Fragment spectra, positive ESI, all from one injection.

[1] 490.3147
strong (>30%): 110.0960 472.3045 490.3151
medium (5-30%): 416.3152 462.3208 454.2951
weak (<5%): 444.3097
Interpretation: Ion formula C28H44NO6+; adduct and structure open. Confidence 1.00. RT 9.7 min.
Ranked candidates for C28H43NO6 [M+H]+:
  Borrelidin, CC1CC(C)CC(C)C(O)C(C#N)=CC=CCC(C2CCCC2C(=O)O)OC(=O)CC(O)C(C)C1 0.14
  none of these 0.86
Peak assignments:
  110.0960 C7H12N+
  416.3152 C26H42NO3+ loss of C2H2O3
  444.3097 C27H42NO4+ loss of CH2O2
  454.2951 C28H40NO4+ loss of 2 H2O
  462.3208 C27H44NO5+ loss of CO
  472.3045 C28H42NO5+ loss of H2O
  490.3151 C28H44NO6+ precursor

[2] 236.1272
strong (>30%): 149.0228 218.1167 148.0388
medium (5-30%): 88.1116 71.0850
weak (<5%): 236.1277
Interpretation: C13H18NO3+; most likely C13H17NO3 as [M+H]+. No structure assigned. Confidence 1.00. RT 9.3 min.
Ranked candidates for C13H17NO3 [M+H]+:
  2-(2-methylbutylcarbamoyl)benzoic acid, CCC(C)CNC(=O)c1ccccc1C(=O)O 0.20
  2-(3-methylbutylcarbamoyl)benzoic acid, CC(C)CCNC(=O)c1ccccc1C(=O)O 0.05
  none of these 0.75
Peak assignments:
  71.0850 C5H11+
  88.1116 C5H14N+
  148.0388 C8H6NO2+ loss of C5H12O
  149.0228 C8H5O3+ loss of C5H13N
  218.1167 C13H16NO2+ loss of H2O
  236.1277 C13H18NO3+ precursor

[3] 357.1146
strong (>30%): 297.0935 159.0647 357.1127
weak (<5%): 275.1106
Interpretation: C14H22NaO9+; most likely C14H22O9 as [M+Na]+. No structure assigned. Confidence 0.99. RT 9.5 min.
Ranked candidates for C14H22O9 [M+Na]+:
  [2-acetyloxy-3-(2,3-diacetyloxypropoxy)propyl] acetate, CC(=O)OCC(COCC(COC(C)=O)OC(C)=O)OC(C)=O 0.43
  CC(=O)OCC(COC(C)=O)OCC(COC(C)=O)OC(C)=O 0.13
  CC(=O)OCC(COC(C)=O)OC(COC(C)=O)COC(C)=O 0.09
  none of these 0.35
Peak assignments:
  159.0647 C7H11O4+
  275.1106 C12H19O7+ loss of C2H3NaO2
  297.0935 C12H18NaO7+ loss of C2H4O2
  357.1127 C14H22NaO9+ precursor

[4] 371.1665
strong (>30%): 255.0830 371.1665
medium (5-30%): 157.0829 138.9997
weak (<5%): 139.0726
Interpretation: C16H28NaO8+; most likely C16H28O8 as [M+Na]+. No structure assigned. Confidence 0.98. RT 8.6 min.
Ranked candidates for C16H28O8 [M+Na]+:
  CCC(CO)(CO)COC(=O)C=CC(=O)OCC(CC)(CO)CO (in silico) 0.09
  bis(2,6-dihydroxyhexyl) but-2-enedioate, O=C(C=CC(=O)OCC(O)CCCCO)OCC(O)CCCCO 0.08
  bis(1,3-dimethoxy-2-methylpropan-2-yl) (Z)-but-2-enedioate, COCC(C)(COC)OC(=O)C=CC(=O)OC(C)(COC)COC 0.03
  none of these 0.80
Peak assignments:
  138.9997 C4H4NaO4+
  139.0726 C6H12NaO2+
  157.0829 C6H14NaO3+
  255.0830 C10H16NaO6+
  371.1665 C16H28NaO8+ precursor

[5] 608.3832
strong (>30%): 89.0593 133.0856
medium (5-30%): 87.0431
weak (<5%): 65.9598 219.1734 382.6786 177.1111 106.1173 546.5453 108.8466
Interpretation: Best structure, with high confidence: HO-PEG13-OH, OCCOCCOCCOCCOCCOCCOCCOCCOCCOCCOCCOCCOCCO (C26H54O14, [M+NH4]+). Class: Organooxygen compounds. Confidence 0.94. RT 7.2 min.
Ranked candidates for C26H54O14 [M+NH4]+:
  HO-PEG13-OH, OCCOCCOCCOCCOCCOCCOCCOCCOCCOCCOCCOCCOCCO 0.94
  none of these 0.06
Peak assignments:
  87.0431 C4H7O2+
  89.0593 C4H9O2+ from *CCOCCO
  133.0856 C6H13O3+ from *CCOCCOCCO
  177.1111 C8H17O4+ from *CCOCCOCCOCCO
  219.1734 C15H23O+

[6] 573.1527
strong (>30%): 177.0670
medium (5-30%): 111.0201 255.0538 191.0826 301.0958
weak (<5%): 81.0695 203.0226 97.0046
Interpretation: No confident match or formula. RT 7.3 min.

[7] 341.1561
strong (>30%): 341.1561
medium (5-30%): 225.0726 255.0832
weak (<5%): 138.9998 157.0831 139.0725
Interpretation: C15H26NaO7+; most likely C15H26O7 as [M+Na]+. No structure assigned. Confidence 1.00. RT 9.2 min.
Ranked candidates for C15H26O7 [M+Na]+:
  CCC(CO)(CO)COC(=O)C=CC(=O)OCC(C)(C)CO (in silico) 0.11
  none of these 0.89
Peak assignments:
  138.9998 C4H4NaO4+
  139.0725 C6H12NaO2+
  157.0831 C6H14NaO3+
  225.0726 C9H14NaO5+
  255.0832 C10H16NaO6+ loss of C5H10O
  341.1561 C15H26NaO7+ precursor

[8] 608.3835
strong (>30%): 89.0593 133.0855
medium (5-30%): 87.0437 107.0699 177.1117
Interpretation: Best structure, with high confidence: HO-PEG13-OH, OCCOCCOCCOCCOCCOCCOCCOCCOCCOCCOCCOCCOCCO (C26H54O14, [M+NH4]+). Class: Organooxygen compounds. Confidence 0.96. RT 7.3 min.
Ranked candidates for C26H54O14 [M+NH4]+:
  HO-PEG13-OH, OCCOCCOCCOCCOCCOCCOCCOCCOCCOCCOCCOCCOCCO 0.96
  none of these 0.04
Peak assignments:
  87.0437 C4H7O2+
  89.0593 C4H9O2+ from *CCOCCO
  107.0699 C4H11O3+ from *OCCOCCO
  133.0855 C6H13O3+ from *CCOCCOCCO
  177.1117 C8H17O4+ from *CCOCCOCCOCCO

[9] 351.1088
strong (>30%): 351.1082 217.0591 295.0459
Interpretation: No annotation. RT 9.1 min.

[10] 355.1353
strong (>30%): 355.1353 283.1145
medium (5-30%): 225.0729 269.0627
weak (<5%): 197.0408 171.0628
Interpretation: C15H24NaO8+; most likely C15H24O8 as [M+Na]+. No structure assigned. Class: Carboxylic acids and derivatives. Confidence 0.99. RT 9.4 min.
Peak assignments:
  171.0628 C6H12NaO4+
  197.0408 C7H10NaO5+
  225.0729 C9H14NaO5+
  269.0627 C10H14NaO7+ loss of C5H10O
  283.1145 C12H20NaO6+ loss of C3H4O2
  355.1353 C15H24NaO8+ precursor

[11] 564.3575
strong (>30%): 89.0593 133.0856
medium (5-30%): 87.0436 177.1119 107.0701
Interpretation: Formula C24H50O13, ion [M+NH4]+. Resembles dodecaethylene glycol (OCCOCCOCCOCCOCCOCCOCCOCCOCCOCCOCCOCCO) but not peak for peak; possibly an isomer. RT 7.0 min.
Peak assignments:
  87.0436 C4H7O2+
  89.0593 C4H9O2+
  133.0856 C6H13O3+
  177.1119 C8H17O4+

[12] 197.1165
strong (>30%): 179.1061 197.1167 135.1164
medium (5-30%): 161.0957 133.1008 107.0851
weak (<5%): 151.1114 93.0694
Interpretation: Level 2: Loliolide | C11H16O3 | [M+H]+ | C12=CC(=O)OC1(C)CC(O)CC2(C)C. RT 6.8 min.
Peak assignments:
  93.0694 C7H9+
  107.0851 C8H11+ loss of C3H6O3
  133.1008 C10H13+ loss of CH2O2 + H2O
  135.1164 C10H15+ loss of CH2O3
  151.1114 C10H15O+ loss of CH2O2
  161.0957 C11H13O+ loss of 2 H2O
  179.1061 C11H15O2+ loss of H2O
  197.1167 C11H17O3+ precursor

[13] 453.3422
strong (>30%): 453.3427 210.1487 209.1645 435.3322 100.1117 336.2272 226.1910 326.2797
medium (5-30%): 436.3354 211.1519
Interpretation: Ion formula C24H45N4O4+; adduct and structure open. Confidence 1.00. RT 7.1 min.
Peak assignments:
  100.1117 C6H14N+
  209.1645 C12H21N2O+
  210.1487 C12H20NO2+
  226.1910 C12H24N3O+
  326.2797 C18H36N3O2+
  336.2272 C18H30N3O3+
  435.3322 C24H43N4O3+ loss of H2O
  453.3427 C24H45N4O4+ precursor

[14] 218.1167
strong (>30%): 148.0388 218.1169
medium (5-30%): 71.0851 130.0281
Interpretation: Ion formula C13H16NO2+; adduct and structure open. Confidence 1.00. RT 9.3 min.
Ranked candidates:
  2-pentylisoindole-1,3-dione, CCCCCN1C(=O)c2ccccc2C1=O as [M+H]+ 0.17
  2-(2,2-dimethylpropyl)isoindole-1,3-dione, CC(C)(C)CN1C(=O)c2ccccc2C1=O as [M+H]+ 0.05
  2-[(2S)-2-methylbutyl]isoindole-1,3-dione, CCC(C)CN1C(=O)c2ccccc2C1=O as [M+H]+ 0.05
  2-(3-methylbutyl)isoindole-1,3-dione, CC(C)CCN1C(=O)c2ccccc2C1=O as [M+H]+ 0.05
  2-(3-methylbutylcarbamoyl)benzoic acid, CC(C)CCNC(=O)c1ccccc1C(=O)O as [M+H-H2O]+ 0.03
  none of these 0.65
Peak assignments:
  71.0851 C5H11+
  148.0388 C8H6NO2+ loss of C5H10
  218.1169 C13H16NO2+ precursor

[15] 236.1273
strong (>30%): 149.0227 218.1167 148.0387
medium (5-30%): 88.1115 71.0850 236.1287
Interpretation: C13H18NO3+; most likely C13H17NO3 as [M+H]+. No structure assigned. Confidence 1.00. RT 9.3 min.
Ranked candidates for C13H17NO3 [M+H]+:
  2-(2-methylbutylcarbamoyl)benzoic acid, CCC(C)CNC(=O)c1ccccc1C(=O)O 0.20
  2-(3-methylbutylcarbamoyl)benzoic acid, CC(C)CCNC(=O)c1ccccc1C(=O)O 0.05
  none of these 0.75
Peak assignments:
  71.0850 C5H11+
  88.1115 C5H14N+
  148.0387 C8H6NO2+ loss of C5H12O
  149.0227 C8H5O3+ loss of C5H13N
  218.1167 C13H16NO2+ loss of H2O
  236.1287 C13H18NO3+ precursor

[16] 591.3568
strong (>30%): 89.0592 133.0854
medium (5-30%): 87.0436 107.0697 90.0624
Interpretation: Formula C26H54O14, ion [M+H]+. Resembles HO-PEG13-OH (O(CCOCCOCCOCCO)CCOCCOCCOCCOCCOCCOCCOCCOCCO) but not peak for peak; possibly an isomer. RT 7.2 min.
Peak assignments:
  87.0436 C4H7O2+
  89.0592 C4H9O2+
  133.0854 C6H13O3+

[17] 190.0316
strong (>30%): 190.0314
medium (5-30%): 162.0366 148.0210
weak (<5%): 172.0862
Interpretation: Ion formula C10H8NOS+; adduct and structure open. Confidence 0.99. RT 9.1 min.
Ranked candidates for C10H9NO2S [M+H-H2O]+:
  3-(1,3-benzothiazol-2-yl)propanoic acid, O=C(O)CCc1nc2ccccc2s1 0.30
  none of these 0.70
Peak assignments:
  148.0210 C8H6NS+ loss of C2H2O
  162.0366 C9H8NS+ loss of CO
  190.0314 C10H8NOS+ precursor

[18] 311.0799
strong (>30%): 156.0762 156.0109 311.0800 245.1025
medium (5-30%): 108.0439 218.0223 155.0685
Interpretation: [M+H]+ of Sulfadimethoxine (C12H14N4O4S); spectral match. COc1cc(NS(=O)(=O)c2ccc(N)cc2)nc(OC)n1. RT 9.0 min.
Peak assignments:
  108.0439 C6H6NO+
  155.0685 C6H9N3O2+•
  156.0109 C6H6NO2S+ from *S(=O)(=O)c1ccc(N)cc1
  156.0762 C6H10N3O2+ from *Nc1cc(OC)nc(OC)n1
  218.0223 C6H8N3O4S+ from *S(=O)(=O)Nc1cc(OC)nc(OC)n1
  245.1025 C12H13N4O2+ loss of H2O2S
  311.0800 C12H15N4O4S+ precursor

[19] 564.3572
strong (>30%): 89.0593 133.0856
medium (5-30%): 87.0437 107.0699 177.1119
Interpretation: [M+NH4]+ of C24H50O13. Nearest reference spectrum dodecaethylene glycol, OCCOCCOCCOCCOCCOCCOCCOCCOCCOCCOCCOCCO; the fit is partial, so an isomer is as likely. RT 6.7 min.
Peak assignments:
  87.0437 C4H7O2+
  89.0593 C4H9O2+
  133.0856 C6H13O3+
  177.1119 C8H17O4+

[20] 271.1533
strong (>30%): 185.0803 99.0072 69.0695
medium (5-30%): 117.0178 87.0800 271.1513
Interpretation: Ion formula probably C14H23O5+. Confidence 0.57. RT 9.8 min.
Peak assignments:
  69.0695 C5H9+
  87.0800 C5H11O+
  99.0072 C4H3O3+
  117.0178 C4H5O4+
  185.0803 C9H13O4+ loss of C5H10O
  271.1513 C14H23O5+ precursor

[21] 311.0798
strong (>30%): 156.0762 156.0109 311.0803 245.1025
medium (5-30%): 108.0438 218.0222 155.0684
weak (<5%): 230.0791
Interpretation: Level 2: Sulfadimethoxine | C12H14N4O4S | [M+H]+ | COc1cc(NS(=O)(=O)c2ccc(N)cc2)nc(OC)n1 Stereochemistry is not determined. RT 9.2 min.
Peak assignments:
  108.0438 C6H6NO+
  156.0109 C6H6NO2S+ from *S(=O)(=O)c1ccc(N)cc1
  156.0762 C6H10N3O2+ from *Nc1cc(OC)nc(OC)n1
  218.0222 C6H8N3O4S+ from *S(=O)(=O)Nc1cc(OC)nc(OC)n1
  245.1025 C12H13N4O2+ loss of H2O2S
  311.0803 C12H15N4O4S+ precursor

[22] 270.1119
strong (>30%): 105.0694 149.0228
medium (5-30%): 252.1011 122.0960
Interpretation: C16H16NO3+; most likely C16H15NO3 as [M+H]+. No structure assigned. Confidence 1.00. RT 10.0 min.
Ranked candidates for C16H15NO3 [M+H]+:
  N-Phenethyl-phthalamic acid, O=C(O)c1ccccc1C(=O)NCCc1ccccc1 0.48
  none of these 0.52
Peak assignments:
  105.0694 C8H9+
  122.0960 C8H12N+
  149.0228 C8H5O3+
  252.1011 C16H14NO2+ loss of H2O

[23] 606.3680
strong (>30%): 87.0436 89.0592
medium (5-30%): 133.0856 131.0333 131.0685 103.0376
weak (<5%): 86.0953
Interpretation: C26H56NO14+; most likely C26H52O14 as [M+NH4]+. No structure assigned. Confidence 0.97. RT 8.4 min.
Ranked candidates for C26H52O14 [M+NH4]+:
  CC(=O)OCCOCCOCCOCCOCCOCCOCCOCCOCCOCCOCCOCCO (in silico) 0.23
  none of these 0.77
Peak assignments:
  87.0436 C4H7O2+
  89.0592 C4H9O2+
  131.0333 C5H7O4+
  133.0856 C6H13O3+

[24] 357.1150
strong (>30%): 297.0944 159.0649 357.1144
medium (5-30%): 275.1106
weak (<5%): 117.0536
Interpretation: C14H22NaO9+; most likely C14H22O9 as [M+Na]+. No structure assigned. Confidence 0.97. RT 9.5 min.
Ranked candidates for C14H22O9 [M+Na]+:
  [2-acetyloxy-3-(2,3-diacetyloxypropoxy)propyl] acetate, CC(=O)OCC(COCC(COC(C)=O)OC(C)=O)OC(C)=O 0.43
  CC(=O)OCC(COC(C)=O)OCC(COC(C)=O)OC(C)=O 0.13
  CC(=O)OCC(COC(C)=O)OC(COC(C)=O)COC(C)=O 0.09
  none of these 0.35
Peak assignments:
  117.0536 C5H9O3+
  159.0649 C7H11O4+
  275.1106 C12H19O7+ loss of C2H3NaO2
  297.0944 C12H18NaO7+ loss of C2H4O2
  357.1144 C14H22NaO9+ precursor

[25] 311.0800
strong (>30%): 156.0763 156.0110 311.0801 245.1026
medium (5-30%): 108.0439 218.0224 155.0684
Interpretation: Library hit: Sulfadimethoxine; C12H14N4O4S; [M+H]+; COc1cc(NS(=O)(=O)c2ccc(N)cc2)nc(OC)n1. The spectrum does not separate it from Sulfadoxine (COc1ncnc(NS(=O)(=O)c2ccc(N)cc2)c1OC). RT 9.0 min.
Peak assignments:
  108.0439 C6H6NO+
  156.0110 C6H6NO2S+
  156.0763 C6H10N3O2+
  218.0224 C6H8N3O4S+ loss of C6H7N
  245.1026 C12H13N4O2+ loss of H2O2S
  311.0801 C12H15N4O4S+ precursor

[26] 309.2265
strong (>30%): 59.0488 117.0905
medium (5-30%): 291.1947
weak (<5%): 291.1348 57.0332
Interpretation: C15H33O6+; most likely C15H32O6 as [M+H]+. No structure assigned. Class: Organooxygen compounds. Confidence 0.98. RT 8.3 min.
Ranked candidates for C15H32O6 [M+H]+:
  PPG (5), CC(O)COC(C)COC(C)COC(C)COC(C)CO 0.28
  CC(O)COCC(C)OC(C)COCC(C)OC(C)CO 0.08
  CC(O)COC(C)COCC(C)OCC(C)OCC(C)O 0.04
  OCCCOCCCOCCCOCCCOCCCO 0.03
  none of these 0.57
Peak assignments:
  57.0332 C3H5O+
  59.0488 C3H7O+
  117.0905 C6H13O2+

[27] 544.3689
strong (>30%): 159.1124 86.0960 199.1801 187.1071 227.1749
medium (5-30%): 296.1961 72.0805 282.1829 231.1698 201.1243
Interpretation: C26H50N5O7+; most likely C26H49N5O7 as [M+H]+. No structure assigned. Confidence 0.98. RT 9.6 min.
Peak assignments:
  72.0805 C4H10N+
  86.0960 C5H12N+
  159.1124 C7H15N2O2+
  187.1071 C8H15N2O3+
  199.1801 C11H23N2O+
  227.1749 C12H23N2O2+
  231.1698 C11H23N2O3+
  296.1961 C15H26N3O3+

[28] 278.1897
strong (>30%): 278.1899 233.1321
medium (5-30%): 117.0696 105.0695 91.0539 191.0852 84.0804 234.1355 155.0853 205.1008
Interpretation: Level 2: Amitriptyline | C20H23N | [M+H]+ | CN(C)CCC=C1c2ccccc2CCc2ccccc21. RT 10.1 min.
Peak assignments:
  84.0804 C5H10N+
  91.0539 C7H7+ benzyl/tropylium
  105.0695 C8H9+
  117.0696 C9H9+
  155.0853 C12H11+
  191.0852 C15H11+ loss of C5H13N
  205.1008 C16H13+ from *C=C1c2ccccc2CCc2ccccc21
  233.1321 C18H17+ loss of C2H7N
  278.1899 C20H24N+ precursor

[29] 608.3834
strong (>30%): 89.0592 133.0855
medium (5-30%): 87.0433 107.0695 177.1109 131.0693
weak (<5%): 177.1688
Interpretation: Best structure, with high confidence: HO-PEG13-OH, OCCOCCOCCOCCOCCOCCOCCOCCOCCOCCOCCOCCOCCO (C26H54O14, [M+NH4]+). Confidence 0.94. RT 7.1 min.
Ranked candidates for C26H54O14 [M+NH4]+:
  HO-PEG13-OH, OCCOCCOCCOCCOCCOCCOCCOCCOCCOCCOCCOCCOCCO 0.94
  none of these 0.06
Peak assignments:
  87.0433 C4H7O2+
  89.0592 C4H9O2+ from *CCOCCO
  107.0695 C4H11O3+ from *OCCOCCO
  131.0693 C6H11O3+
  133.0855 C6H13O3+ from *CCOCCOCCO
  177.1109 C8H17O4+ from *CCOCCOCCOCCO

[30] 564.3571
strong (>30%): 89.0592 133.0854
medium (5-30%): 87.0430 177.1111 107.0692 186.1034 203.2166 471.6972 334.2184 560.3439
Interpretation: Best structure, with high confidence: dodecaethylene glycol, OCCOCCOCCOCCOCCOCCOCCOCCOCCOCCOCCOCCO (C24H50O13, [M+NH4]+). Confidence 0.93. RT 6.9 min.
Ranked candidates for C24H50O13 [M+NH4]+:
  dodecaethylene glycol, OCCOCCOCCOCCOCCOCCOCCOCCOCCOCCOCCOCCO 0.93
  none of these 0.07
Peak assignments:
  87.0430 C4H7O2+
  89.0592 C4H9O2+ from *CCOCCO
  107.0692 C4H11O3+ from *OCCOCCO
  133.0854 C6H13O3+ from *CCOCCOCCO
  177.1111 C8H17O4+ from *CCOCCOCCOCCO

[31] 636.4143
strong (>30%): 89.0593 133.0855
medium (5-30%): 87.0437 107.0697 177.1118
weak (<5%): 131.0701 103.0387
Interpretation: C28H62NO14+; most likely C28H58O14 as [M+NH4]+. No structure assigned. Class: Organooxygen compounds. Confidence 0.92. RT 7.3 min.
Ranked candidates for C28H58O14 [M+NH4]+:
  CCOCCOCCOCCOCCOCCOCCOCCOCCOCCOCCOCCOCCOCCO 0.19
  OCCOCCOCCOCCOCCOCCOCCCCOCCOCCOCCOCCOCCOCCO (in silico) 0.13
  none of these 0.68
Peak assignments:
  87.0437 C4H7O2+
  89.0593 C4H9O2+
  103.0387 C4H7O3+
  107.0697 C4H11O3+
  131.0701 C6H11O3+
  133.0855 C6H13O3+
  177.1118 C8H17O4+

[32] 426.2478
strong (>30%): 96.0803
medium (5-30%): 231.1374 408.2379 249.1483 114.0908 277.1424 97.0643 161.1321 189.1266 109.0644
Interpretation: Ion formula C22H36NO7+; adduct and structure open. Confidence 0.93. RT 9.6 min.
Peak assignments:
  96.0803 C6H10N+
  97.0643 C6H9O+
  109.0644 C7H9O+
  114.0908 C6H12NO+
  161.1321 C12H17+
  189.1266 C13H17O+
  231.1374 C15H19O2+
  249.1483 C15H21O3+
  277.1424 C16H21O4+
  408.2379 C22H34NO6+ loss of H2O

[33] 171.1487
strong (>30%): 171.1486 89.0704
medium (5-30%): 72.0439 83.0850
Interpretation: C9H19N2O+; most likely C9H18N2O as [M+H]+. No structure assigned. Confidence 0.90. RT 7.9 min.
Ranked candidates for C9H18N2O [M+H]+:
  3-Cyclohexyl-1,1-dimethylurea, CN(C)C(=O)NC1CCCCC1 0.28
  none of these 0.72
Peak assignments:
  72.0439 C3H6NO+ loss of C6H13N
  83.0850 C6H11+ loss of C3H8N2O
  89.0704 C3H9N2O+ loss of C6H10
  171.1486 C9H19N2O+ precursor

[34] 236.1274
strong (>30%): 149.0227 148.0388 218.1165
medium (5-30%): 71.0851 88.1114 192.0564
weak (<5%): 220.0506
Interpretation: C13H18NO3+; most likely C13H17NO3 as [M+H]+. No structure assigned. Class: Benzene and substituted derivatives. Confidence 0.98. RT 9.0 min.
Ranked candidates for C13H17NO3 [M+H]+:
  2-(2-methylbutylcarbamoyl)benzoic acid, CCC(C)CNC(=O)c1ccccc1C(=O)O 0.20
  2-(3-methylbutylcarbamoyl)benzoic acid, CC(C)CCNC(=O)c1ccccc1C(=O)O 0.05
  none of these 0.75
Peak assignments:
  71.0851 C5H11+
  88.1114 C5H14N+
  148.0388 C8H6NO2+ loss of C5H12O
  149.0227 C8H5O3+ loss of C5H13N
  218.1165 C13H16NO2+ loss of H2O

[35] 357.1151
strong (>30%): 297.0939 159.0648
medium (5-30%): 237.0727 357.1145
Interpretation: C14H22NaO9+; most likely C14H22O9 as [M+Na]+. No structure assigned. Confidence 1.00. RT 9.7 min.
Ranked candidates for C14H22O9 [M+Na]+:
  [2-acetyloxy-3-(2,3-diacetyloxypropoxy)propyl] acetate, CC(=O)OCC(COCC(COC(C)=O)OC(C)=O)OC(C)=O 0.43
  CC(=O)OCC(COC(C)=O)OCC(COC(C)=O)OC(C)=O 0.13
  CC(=O)OCC(COC(C)=O)OC(COC(C)=O)COC(C)=O 0.09
  none of these 0.35
Peak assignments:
  159.0648 C7H11O4+
  237.0727 C10H14NaO5+
  297.0939 C12H18NaO7+ loss of C2H4O2
  357.1145 C14H22NaO9+ precursor

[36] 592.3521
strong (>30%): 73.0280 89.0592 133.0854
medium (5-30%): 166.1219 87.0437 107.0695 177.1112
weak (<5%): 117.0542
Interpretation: C25H54NO14+; most likely C25H50O14 as [M+NH4]+. No structure assigned. Confidence 0.97. RT 7.9 min.
Ranked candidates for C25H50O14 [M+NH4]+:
  O=COCCOCCOCCOCCOCCOCCOCCOCCOCCOCCOCCOCCO (in silico) 0.19
  COC(=O)COCCOCCOCCOCCOCCOCCOCCOCCOCCOCCOCCO 0.05
  O=C(O)CCOCCOCCOCCOCCOCCOCCOCCOCCOCCOCCOCCO 0.04
  none of these 0.72
Peak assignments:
  73.0280 C3H5O2+
  87.0437 C4H7O2+
  89.0592 C4H9O2+
  107.0695 C4H11O3+
  117.0542 C5H9O3+
  133.0854 C6H13O3+
  166.1219 C10H16NO+
  177.1112 C8H17O4+

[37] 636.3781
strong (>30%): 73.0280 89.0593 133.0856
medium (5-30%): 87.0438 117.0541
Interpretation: C27H58NO15+; most likely C27H54O15 as [M+NH4]+. No structure assigned. Confidence 0.96. RT 8.2 min.
Ranked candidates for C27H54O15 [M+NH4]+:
  O=C(O)CCOCCOCCOCCOCCOCCOCCOCCOCCOCCOCCOCCOCCO 0.16
  O=COCCOCCOCCOCCOCCOCCOCCOCCOCCOCCOCCOCCOCCO (in silico) 0.11
  COC(=O)COCCOCCOCCOCCOCCOCCOCCOCCOCCOCCOCCOCCO 0.07
  none of these 0.66
Peak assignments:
  73.0280 C3H5O2+
  87.0438 C4H7O2+
  89.0593 C4H9O2+
  117.0541 C5H9O3+
  133.0856 C6H13O3+

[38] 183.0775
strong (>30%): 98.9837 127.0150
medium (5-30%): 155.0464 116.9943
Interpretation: Best structure, with high confidence: Triethyl phosphate, CCOP(=O)(OCC)OCC (C6H15O4P, [M+H]+). Confidence 0.98. RT 7.5 min.
Ranked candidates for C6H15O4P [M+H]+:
  Triethyl phosphate, CCOP(=O)(OCC)OCC 0.98
  none of these 0.02
Peak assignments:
  98.9837 H4O4P+ loss of C6H12
  127.0150 C2H8O4P+ loss of C4H8
  155.0464 C4H12O4P+ loss of C2H4

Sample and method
Source given for the study: environmental samples
MS platform: Q Exactive
Preparation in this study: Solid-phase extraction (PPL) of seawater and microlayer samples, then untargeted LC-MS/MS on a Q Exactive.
Sample metadata: material: sea surface microlayer; extract: solid-phase extraction (PPL); setting: seaspray mesocosm
Project: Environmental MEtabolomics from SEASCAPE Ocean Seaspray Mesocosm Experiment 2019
